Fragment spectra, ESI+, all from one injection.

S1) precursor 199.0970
	93.0699 <100> C7H9+
	111.0806 <94> C7H11O+ (C3H4O3 lost)
	99.0441 <89> C5H7O2+
	135.0808 <85> C9H11O+ (CH2O2 + H2O lost)
	183.1020 <74>
	181.0861 <68> C10H13O3+ (H2O lost)
	123.0807 <68> C8H11O+ (C2H4O3 lost)
	139.0757 <62> C8H11O2+ (C2H4O2 lost)
	141.0550 <56> C7H9O3+ (C3H6O lost)
	95.0493 <56> C6H7O+
	128.9510 <56>
	153.0911 <53> C9H13O2+ (CH2O2 lost)
	163.0755 <51> C10H11O2+ (2 H2O lost)
	165.0911 <51>
Result: Composition C10H15O4+; not identified further. RT = 2.0 min

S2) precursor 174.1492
	156.1383 <100> C9H18NO+ (H2O lost)
	174.1491 <41> precursor
	156.1020 <33>
	69.0702 <16> C5H9+
	157.1416 <10>
	72.0811 <9> C4H10N+
	95.0855 <9> C7H11+ (C2H9NO2 lost)
	93.0700 <8> C7H9+ (C2H11NO2 lost)
	97.0648 <7> C6H9O+ (C3H11NO lost)
	121.1014 <7> C9H13+ (2 H2O + NH3 lost)
	97.1012 <6> C7H13+ (C2H7NO2 lost)
	139.1121 <6> C9H15O+ (H2O + NH3 lost)
	87.0441 <5> C4H7O2+ (C5H13N lost)
	81.0700 <5> C6H9+ (C3H11NO2 lost)
Result: Composition C9H20NO2+; not identified further. RT = 2.0 min

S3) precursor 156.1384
	128.1436 <100> C8H18N+ (CO lost)
	106.9921 <94>
	112.1122 <93> C7H14N+ (C2H4O lost)
	125.0028 <81>
	69.0702 <64> C5H9+ (C4H9NO lost)
	97.0649 <53> C6H9O+ (C3H9N lost)
	156.1383 <47> precursor
	97.0077 <39>
	95.0856 <39> C7H11+ (C2H7NO lost)
	121.1014 <34> C9H13+ (H2O + NH3 lost)
	71.0494 <34> C4H7O+ (C5H11N lost)
	111.0806 <23> C7H11O+ (C2H7N lost)
	93.0699 <23> C7H9+ (C2H9NO lost)
	55.0547 <19> C4H7+
Result: Composition C9H18NO+; not identified further. RT = 2.1 min

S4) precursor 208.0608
	162.0550 <100> C9H8NO2+ (CH2O2 lost)
	163.0583 <10>
	149.0963 <5>
	190.0503 <5> C10H8NO3+ (H2O lost)
	148.1123 <5>
	81.0336 <5> C5H5O+
	121.1014 <4>
	93.0700 <3>
	95.0492 <3>
	149.0599 <3>
	123.0806 <3>
	109.0650 <3>
	107.0856 <2>
	114.0552 <2>
Result: Likely formula C10H9NO4 ([M+H]+, ion C10H10NO4+). RT = 2.1 min

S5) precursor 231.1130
	158.0965 <100> C11H12N+ (C2H3NO2 lost)
	118.0500 <31>
	214.0866 <30> C13H12NO2+ (NH3 lost)
	188.0710 <30> C11H10NO2+ (C2H5N lost)
	231.1129 <19> precursor
	168.0809 <17> C12H10N+ (CH5NO2 lost)
	130.0655 <16> C9H8N+ indolylmethyl (quinolinium)
	159.0998 <13>
	146.0603 <11> C9H8NO+ (C4H7NO lost)
	72.0447 <9>
	144.0811 <7> C10H10N+ (C3H5NO2 lost)
	154.0653 <6> C11H8N+ (C2H7NO2 lost)
	74.0239 <6> C2H4NO2+
	215.0900 <5>
Result: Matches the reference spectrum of Tetrahydroharman-3-carboxylic acid. Formula C13H14N2O2, ion [M+H]+, structure CC1NC(C(=O)O)Cc2c1[nH]c1ccccc21. RT = 2.1 min

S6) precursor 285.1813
	285.1810 <100> precursor
	116.0708 <47> C5H10NO2+
	249.1599 <19> C14H21N2O2+ (2 H2O lost)
	143.1182 <17> C7H15N2O+
	267.1704 <16> C14H23N2O3+ (H2O lost)
	222.0585 <12>
	86.0966 <10> C5H12N+
	70.0654 <10> C4H8N+
	237.1598 <7> C13H21N2O2+ (CH4O2 lost)
	219.1492 <7> C13H19N2O+ (CH6O3 lost)
	157.0609 <5> C6H9N2O3+
	180.0480 <5>
	134.0967 <4> C9H12N+
	250.1632 <4>
Result: Best ion formula, uncertain: C14H25N2O4+. RT = 2.1 min

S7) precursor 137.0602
	137.0601 <100> precursor
	122.0364 <14> C7H6O2+•
	120.0446 <11>
	91.0542 <10> C7H7+ (CH2O2 lost)
	128.9510 <7>
	81.0700 <6> C6H9+ (C2O2 lost)
	93.0699 <5> C7H9+ (CO2 lost)
	111.0443 <5> C6H7O2+ (C2H2 lost)
	113.9639 <5>
	110.0603 <5>
	95.0492 <4> C6H7O+ (C2H2O lost)
	79.0543 <4> C6H7+ (C2H2O2 lost)
	94.0413 <4> C6H6O+•
	55.0183 <4> C3H3O+ (C5H6O lost)
Result: Composition C8H9O2+; not identified further. RT = 2.1 min

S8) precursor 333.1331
	167.0704 <100> C9H11O3+
	137.0601 <96> C8H9O2+
	173.1288 <18>
	168.0738 <11>
	138.0635 <9>
	86.0965 <4>
	72.0811 <4>
	201.1239 <4>
	129.1025 <4>
	149.0598 <4>
	174.1322 <3>
	188.0710 <3>
	101.0711 <3>
	70.0654 <3>
Result: Composition C18H21O6+; not identified further. RT = 2.1 min

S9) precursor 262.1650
	116.0708 <100>
	120.0810 <82>
	157.0761 <68>
	209.1176 <36> C12H17O3+ (2 H2O + NH3 lost)
	175.0869 <32>
	245.1385 <32> C12H21O5+ (NH3 lost)
	167.1068 <18> C10H15O2+ (C2H9NO3 lost)
	227.1279 <17> C12H19O4+ (H2O + NH3 lost)
	197.1177 <16> C11H17O3+ (CH7NO2 lost)
	81.0700 <16> C6H9+
	221.0922 <15>
	179.1070 <14> C11H15O2+ (CH9NO3 lost)
	191.1071 <14> C12H15O2+ (H9NO3 lost)
	70.0655 <14>
Result: Composition C12H24NO5+; not identified further. RT = 2.1 min

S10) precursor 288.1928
	129.1025 <100> C6H13N2O+
	72.0811 <35> C4H10N+
	86.0965 <30> C5H12N+
	143.1182 <29> C7H15N2O+
	157.0972 <19> C7H13N2O2+
	132.1022 <13> C6H14NO2+
	130.1059 <7>
	171.1128 <4> C8H15N2O2+
	118.0864 <3>
	144.1215 <3>
Result: Likely formula C13H25N3O4 ([M+H]+, ion C13H26N3O4+). RT = 2.1 min.
Ranked candidates for C13H25N3O4 [M+H]+: Gly-Val-Leu, CC(C)CC(NC(=O)C(NC(=O)CN)C(C)C)C(=O)O 32% | Gly-Val-Ile, CCC(C)C(NC(=O)C(NC(=O)CN)C(C)C)C(=O)O 7% | other 61%

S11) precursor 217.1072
	143.0705 <100> C7H11O3+ (C3H6O2 lost)
	183.1020 <65>
	69.0702 <54> C5H9+
	181.0862 <42> C10H13O3+ (2 H2O lost)
	125.0600 <40> C7H9O2+ (C3H8O3 lost)
	217.1069 <36> precursor
	97.0649 <30> C6H9O+
	72.0810 <28>
	144.0809 <24>
	198.1494 <24>
	99.0441 <23> C5H7O2+
	165.0911 <18>
	155.1068 <18> C9H15O2+ (CH2O3 lost)
	79.0544 <16> C6H7+
Result: Composition C10H17O5+; not identified further. RT = 2.1 min

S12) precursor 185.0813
	153.0548 <100> C8H9O3+ (CH4O lost)
	125.0600 <48> C7H9O2+ (C2H4O2 lost)
	185.0812 <34> precursor
	154.0626 <27> C8H10O3+•
	139.0757 <19> C8H11O2+ (CH2O2 lost)
	168.1020 <11>
	109.0649 <11> C7H9O+ (C2H4O3 lost)
	85.0285 <10> C4H5O2+
	107.0856 <9> C8H11+ (CH2O4 lost)
	123.0807 <9> C8H11O+ (CH2O3 lost)
	151.0755 <9>
	93.0699 <8> C7H9+ (C2H4O4 lost)
	111.0806 <8> C7H11O+ (C2H2O3 lost)
	81.0700 <8> C6H9+
Result: Likely formula C9H12O4 ([M+H]+, ion C9H13O4+). RT = 2.1 min.
Ranked candidates for C9H12O4 [M+H]+: 3,4,5-Trimethoxyphenol, COc1cc(O)cc(OC)c1OC 26% | 2,4,5-trimethoxyphenol, COc1cc(OC)c(OC)cc1O 8% | 2,4,6-trimethoxycyclohexa-2,5-dien-1-one, COC1=CC(OC)C=C(OC)C1=O 4% | other 62%

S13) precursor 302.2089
	143.1181 <100> C7H15N2O+
	72.0810 <48> C4H10N+
	171.1129 <27> C8H15N2O2+
	137.0600 <22> C8H9O2+
	86.0965 <20> C5H12N+
	70.0654 <15> C4H8N+
	157.1336 <9> C8H17N2O+
	285.1220 <8>
	144.1214 <8>
	267.1229 <8>
	132.1022 <7> C6H14NO2+
	95.0491 <5> C6H7O+
	190.0350 <5>
	125.0599 <5> C7H9O2+
Result: Likely formula C14H27N3O4 ([M+H]+, ion C14H28N3O4+). RT = 2.2 min.
Ranked candidates for C14H27N3O4 [M+H]+: Ala-Val-Leu, CC(C)CC(NC(=O)C(NC(=O)C(C)N)C(C)C)C(=O)O 19% | Ala-Val-Ile, CCC(C)C(NC(=O)C(NC(=O)C(C)N)C(C)C)C(=O)O 9% | other 72%

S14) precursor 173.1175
	97.0649 <100> C6H9O+ (C3H8O2 lost)
	141.0914 <77> C8H13O2+ (CH4O lost)
	95.0856 <23> C7H11+ (C2H6O3 lost)
	123.0806 <19> C8H11O+ (CH6O2 lost)
	81.0700 <19> C6H9+ (C3H8O3 lost)
	142.0946 <8>
	156.1020 <7>
	98.0682 <7>
	156.1383 <3>
	55.0183 <3>
	85.0285 <2>
	67.0546 <2>
Result: Likely formula C9H16O3 ([M+H]+, ion C9H17O3+). RT = 2.2 min.
Ranked candidates for C9H16O3 [M+H]+: methyl 3-(oxan-3-yl)propanoate, COC(=O)CCC1CCCOC1 11% | other 89%

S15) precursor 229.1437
	99.0441 <100> C5H7O2+
	95.0492 <58> C6H7O+
	135.0807 <44> C9H11O+ (C3H10O3 lost)
	109.0649 <29> C7H9O+
	169.1224 <26> C10H17O2+ (C2H4O2 lost)
	153.0911 <23> C9H13O2+ (C3H8O2 lost)
	151.1119 <14> C10H15O+ (C2H6O3 lost)
	133.1015 <13> C10H13+ (C2H8O4 lost)
	71.0494 <11> C4H7O+
	175.1120 <11> C12H15O+ (3 H2O lost)
	93.0699 <10> C7H9+
	193.1228 <9> C12H17O2+ (2 H2O lost)
	158.0964 <8>
	182.1180 <7>
Result: Likely formula C12H20O4 ([M+H]+, ion C12H21O4+). RT = 2.2 min.
Ranked candidates for C12H20O4 [M+H]+: 11-hydroxydodecane-2,5,8-trione, CC(=O)CCC(=O)CCC(=O)CCC(C)O 10% | other 90%

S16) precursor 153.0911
	95.0492 <100> C6H7O+ (C3H6O lost)
	113.9639 <34>
	93.0699 <13> C7H9+ (C2H4O2 lost)
	72.9374 <13>
	135.0807 <12> C9H11O+ (H2O lost)
	107.0856 <12> C8H11+ (CH2O2 lost)
	153.0911 <8> precursor
	111.0806 <7> C7H11O+ (C2H2O lost)
	81.0700 <7> C6H9+ (C3H4O2 lost)
	96.0525 <6>
	79.0544 <6> C6H7+ (C3H6O2 lost)
	109.0649 <6> C7H9O+ (C2H4O lost)
	131.9745 <5>
	125.0599 <5> C7H9O2+ (C2H4 lost)
Result: Composition C9H13O2+; not identified further. Co-elutes with S15, which gives this ion as a fragment: possibly formed in the source. RT = 2.2 min

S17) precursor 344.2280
	89.0597 <100> C4H9O2+
	133.0862 <57> C6H13O3+
	327.2013 <19> C14H31O8+ (NH3 lost)
	177.1123 <10> C8H17O4+
	90.0630 <4>
	134.0894 <4>
	328.2047 <3>
	87.0441 <3>
	239.1488 <2>
Result: heptaethylene glycol, OCCOCCOCCOCCOCCOCCOCCO or a close isomer (C14H30O8, [M+NH4]+). Class: Organooxygen compounds. RT = 2.2 min.
Ranked candidates for C14H30O8 [M+NH4]+: heptaethylene glycol, OCCOCCOCCOCCOCCOCCOCCO 48% | other 52%

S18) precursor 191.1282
	141.0913 <100> C8H13O2+ (CH6O2 lost)
	97.0648 <92> C6H9O+ (C3H10O3 lost)
	123.0806 <19> C8H11O+ (CH8O3 lost)
	95.0855 <18> C7H11+ (C2H8O4 lost)
	81.0700 <15> C6H9+
	59.0496 <14> C3H7O+
	135.0807 <13>
	142.0945 <10>
	98.0682 <7>
	133.1015 <4>
	93.0699 <2>
	146.0602 <2>
	173.1174 <2>
	105.0699 <2>
Result: Likely formula C9H18O4 ([M+H]+, ion C9H19O4+). RT = 2.2 min.
Ranked candidates for C9H18O4 [M+H]+: 2-(methoxymethyl)-4,6-dimethyloxane-3,5-diol, COCC1OC(C)C(O)C(C)C1O 4% | methyl (6S)-6,8-dihydroxyoctanoate, COC(=O)CCCCC(O)CCO 4% | 2-(methoxymethyl)-5,6-dimethyloxane-3,4-diol, COCC1OC(C)C(C)C(O)C1O 4% | other 88%

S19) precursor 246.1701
	99.0441 <100> C5H7O2+
	95.0491 <58> C6H7O+
	135.0807 <52> C9H11O+
	211.1331 <48> C12H19O3+ (H2O + NH3 lost)
	153.0911 <47> C9H13O2+ (C3H11NO2 lost)
	169.1224 <38> C10H17O2+ (C2H7NO2 lost)
	193.1228 <36> C12H17O2+ (2 H2O + NH3 lost)
	109.0649 <36> C7H9O+
	86.0965 <29>
	151.1118 <27> C10H15O+ (C2H9NO3 lost)
	175.1119 <21> C12H15O+ (H9NO3 lost)
	133.1014 <21> C10H13+
	95.0855 <10> C7H11+
	93.0699 <10> C7H9+
Result: Composition C12H24NO4+; not identified further. RT = 2.2 min

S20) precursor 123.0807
	123.0806 <100> precursor
	95.0855 <68> C7H11+ (CO lost)
	79.0544 <41> C6H7+ (C2H4O lost)
	67.0546 <33> C5H7+ (C3H4O lost)
	81.0700 <26> C6H9+ (C2H2O lost)
	95.0491 <12> C6H7O+ (C2H4 lost)
	105.0700 <11> C8H9+ (H2O lost)
	79.0180 <10> C5H3O+ (C3H8 lost)
	93.0699 <9> C7H9+ (CH2O lost)
	96.0889 <5>
	55.0183 <4> C3H3O+ (C5H8 lost)
	55.0547 <3> C4H7+ (C4H4O lost)
	80.0577 <3>
	96.0443 <3>
Result: Composition C8H11O+; not identified further. May be an in-source fragment of S14. RT = 2.2 min

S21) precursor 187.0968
	123.0806 <100> C8H11O+ (CH2O2 + H2O lost)
	151.0755 <38> C9H11O2+ (2 H2O lost)
	95.0855 <33> C7H11+ (C2H4O4 lost)
	81.0700 <17> C6H9+
	169.0860 <16> C9H13O3+ (H2O lost)
	105.0700 <12> C8H9+ (CH6O4 lost)
	138.0917 <11>
	141.0913 <10> C8H13O2+ (CH2O2 lost)
	124.0840 <10>
	79.0544 <9> C6H7+
	170.1176 <7>
	187.0968 <7> precursor
	156.1019 <6>
	110.0965 <6>
Result: Likely formula C9H14O4 ([M+H]+, ion C9H15O4+). RT = 2.2 min

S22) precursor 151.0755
	123.0806 <100> C8H11O+ (CO lost)
	105.0700 <16> C8H9+ (CH2O2 lost)
	95.0855 <15> C7H11+ (C2O2 lost)
	151.0755 <11> precursor
	95.0492 <10> C6H7O+ (C3H4O lost)
	124.0840 <9>
	79.0544 <6> C6H7+ (C3H4O2 lost)
	128.0195 <5>
	81.0700 <5> C6H9+ (C3H2O2 lost)
	67.0546 <5> C5H7+ (C4H4O2 lost)
	93.0699 <4> C7H9+ (C2H2O2 lost)
	109.0649 <3>
	133.0651 <3>
	107.0856 <3>
Result: Composition C9H11O2+; not identified further. RT = 2.2 min

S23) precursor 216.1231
	181.0862 <100> C10H13O3+ (H2O + NH3 lost)
	111.0806 <45> C7H11O+
	139.0757 <42> C8H11O2+ (C2H7NO2 lost)
	198.1494 <36>
	199.0970 <32> C10H15O4+ (NH3 lost)
	145.1338 <28>
	183.1019 <24>
	163.0754 <22> C10H11O2+ (2 H2O + NH3 lost)
	72.0810 <20>
	99.0441 <19> C5H7O2+
	128.1073 <16>
	125.0600 <16> C7H9O2+ (C3H9NO2 lost)
	86.0965 <15>
	135.0808 <14> C9H11O+ (CH7NO3 lost)
Result: Composition C10H18NO4+; not identified further. RT = 2.2 min

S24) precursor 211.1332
	99.0441 <100> C5H7O2+
	95.0492 <78> C6H7O+
	153.0911 <31> C9H13O2+ (C3H6O lost)
	169.1224 <25> C10H17O2+ (C2H2O lost)
	109.0649 <22> C7H9O+
	135.0807 <19> C9H11O+ (C3H8O2 lost)
	71.0494 <12> C4H7O+
	151.1119 <10> C10H15O+ (C2H4O2 lost)
	133.1015 <8> C10H13+ (C2H6O3 lost)
	93.0699 <8> C7H9+
	100.0474 <5>
	96.0525 <5>
	149.0598 <5> C9H9O2+ (C3H10O lost)
	211.1332 <5> precursor
Result: Composition C12H19O3+; not identified further. RT = 2.2 min

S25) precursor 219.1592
	97.0648 <100> C6H9O+
	183.1384 <89> C11H19O2+ (2 H2O lost)
	99.0805 <69> C6H11O+
	73.0651 <68> C4H9O+
	183.1020 <66>
	95.0855 <65> C7H11+
	71.0494 <64> C4H7O+
	93.0699 <54> C7H9+
	81.0700 <37> C6H9+
	99.0441 <30> C5H7O2+
	165.0910 <29>
	185.0812 <28>
	165.1275 <27> C11H17O+ (3 H2O lost)
	143.0706 <27>
Result: Likely formula C11H22O4 ([M+H]+, ion C11H23O4+). RT = 2.3 min

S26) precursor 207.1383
	149.0963 <100> C10H13O+ (C3H6O lost)
	207.1383 <56> precursor
	85.0285 <37> C4H5O2+
	123.1170 <33> C9H15+ (C4H4O2 lost)
	123.0806 <33> C8H11O+ (C5H8O lost)
	107.0856 <30> C8H11+
	162.0550 <23>
	147.1171 <23> C11H15+ (C2H4O2 lost)
	105.0700 <21> C8H9+
	119.0857 <20> C9H11+ (C4H8O2 lost)
	121.0650 <20> C8H9O+ (C5H10O lost)
	147.0807 <19> C10H11O+ (C3H8O lost)
	99.0441 <17> C5H7O2+
	109.0649 <16> C7H9O+ (C6H10O lost)
Result: Composition C13H19O2+; not identified further. RT = 2.3 min

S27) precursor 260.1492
	146.0450 <100> C5H8NO4+
	100.0393 <51> C4H6NO2+
	209.1176 <26>
	245.1384 <24>
	118.0500 <18> C4H8NO3+
	214.1441 <17> C11H20NO3+ (CH2O2 lost)
	81.0700 <16> C6H9+
	167.1068 <15> C10H15O2+ (C2H7NO3 lost)
	197.1177 <12> C11H17O3+ (CH5NO2 lost)
	227.1278 <12>
	70.0654 <11> C4H8N+
	179.1069 <9> C11H15O2+ (CH7NO3 lost)
	191.1070 <9>
	123.0806 <8> C8H11O+
Result: Likely formula C12H21NO5 ([M+H]+, ion C12H22NO5+). RT = 2.3 min

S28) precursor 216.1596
	198.1494 <100> C11H20NO2+ (H2O lost)
	216.1595 <63> precursor
	102.0550 <55> C4H8NO2+
	181.0862 <49>
	183.1020 <49>
	111.0806 <47> C7H11O+
	93.0699 <43> C7H9+
	139.0757 <43> C8H11O2+ (C3H11NO lost)
	180.1385 <43> C11H18NO+ (2 H2O lost)
	135.0807 <40> C9H11O+ (C2H11NO2 lost)
	199.0968 <35>
	163.0752 <30>
	81.0700 <29> C6H9+
	99.0441 <28> C5H7O2+
Result: Composition C11H22NO3+; not identified further. RT = 2.3 min

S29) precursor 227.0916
	155.0704 <100> C8H11O3+ (C3H4O2 lost)
	181.0497 <99> C9H9O4+ (C2H6O lost)
	140.0471 <52> C7H8O3+•
	73.0287 <44> C3H5O2+
	209.0811 <30> C11H13O4+ (H2O lost)
	99.0441 <26> C5H7O2+
	95.0492 <21> C6H7O+
	227.0918 <21> precursor
	123.0442 <12> C7H7O2+
	109.0649 <11> C7H9O+
	182.0533 <11>
	169.1224 <10>
	156.0736 <9>
	123.0806 <9> C8H11O+
Result: Likely formula C11H14O5 ([M+H]+, ion C11H15O5+). Class: Organooxygen compounds. RT = 2.3 min.
Ranked candidates for C11H14O5 [M+H]+: COc1cc(C(=O)CCO)cc(OC)c1O 44% | COc1cc(C(=O)CCO)cc(CO)c1O 3% | other 53%

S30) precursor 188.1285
	153.0911 <100> C9H13O2+ (H2O + NH3 lost)
	123.0806 <91> C8H11O+ (CH7NO2 lost)
	107.0856 <65> C8H11+ (CH7NO3 lost)
	138.0917 <59>
	125.0963 <56> C8H13O+ (CH5NO2 lost)
	135.0807 <53> C9H11O+ (2 H2O + NH3 lost)
	93.0699 <48> C7H9+ (C2H9NO3 lost)
	95.0855 <44> C7H11+ (C2H7NO3 lost)
	86.0601 <40>
	170.1176 <38> C9H16NO2+ (H2O lost)
	151.0755 <37>
	111.0806 <31> C7H11O+ (C2H7NO2 lost)
	81.0700 <29> C6H9+
	156.1019 <28> C8H14NO2+ (CH4O lost)
Result: Composition C9H18NO3+; not identified further. RT = 2.3 min

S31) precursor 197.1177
	140.0471 <100> C7H8O3+•
	151.0391 <87>
	156.0479 <55>
	95.0491 <53> C6H7O+
	108.0444 <50>
	135.0807 <50> C9H11O+ (C2H6O2 lost)
	179.0704 <44>
	133.1015 <40> C10H13+ (CH2O2 + H2O lost)
	125.0600 <38> C7H9O2+ (C4H8O lost)
	73.0286 <36> C3H5O2+
	153.0910 <35> C9H13O2+ (C2H4O lost)
	181.0862 <32> C10H13O3+ (CH4 lost)
	107.0856 <30> C8H11+ (C3H6O3 lost)
	119.0858 <30> C9H11+ (C2H6O3 lost)
Result: Composition C11H17O3+; not identified further. RT = 2.3 min

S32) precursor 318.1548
	158.0448 <100> C6H8NO4+
	204.0505 <68> C7H10NO6+
	186.0400 <65> C7H8NO5+
	84.0445 <33> C4H6NO+
	156.0656 <31> C7H10NO3+
	114.0551 <26> C5H8NO2+
	272.1492 <19> C13H22NO5+ (CH2O2 lost)
	68.0498 <18> C4H6N+
	112.0394 <15> C5H6NO2+
	128.0708 <13> C6H10NO2+
	174.0764 <12> C7H12NO4+
	318.1545 <10> precursor
	140.0346 <9> C6H6NO3+
	265.1435 <8>
Result: Likely formula C14H23NO7 ([M+H]+, ion C14H24NO7+). Class: Carboxylic acids and derivatives. RT = 2.4 min

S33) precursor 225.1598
	225.1596 <100> precursor
	207.1493 <66> C12H19N2O+ (H2O lost)
	208.1528 <10>
	179.1544 <5> C11H19N2+ (CH2O2 lost)
	181.0496 <5>
	155.0703 <4>
	123.0805 <3>
	149.0962 <2>
	140.0470 <2>
	95.0603 <2>
	96.0680 <2>
	99.0440 <2>
	73.0286 <2>
	121.1013 <2>
Result: Likely formula C12H20N2O2 ([M+H]+, ion C12H21N2O2+). RT = 2.4 min.
Ranked candidates for C12H20N2O2 [M+H]+: 8-(1-methylimidazol-2-yl)octanoic acid, Cn1ccnc1CCCCCCCC(=O)O 15% | other 85%

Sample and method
Source: Homo sapiens
Instrument: Q Exactive
Study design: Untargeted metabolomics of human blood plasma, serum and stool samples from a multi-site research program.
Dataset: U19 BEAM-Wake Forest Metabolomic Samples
Tags: Serum, Plasma, Fecal
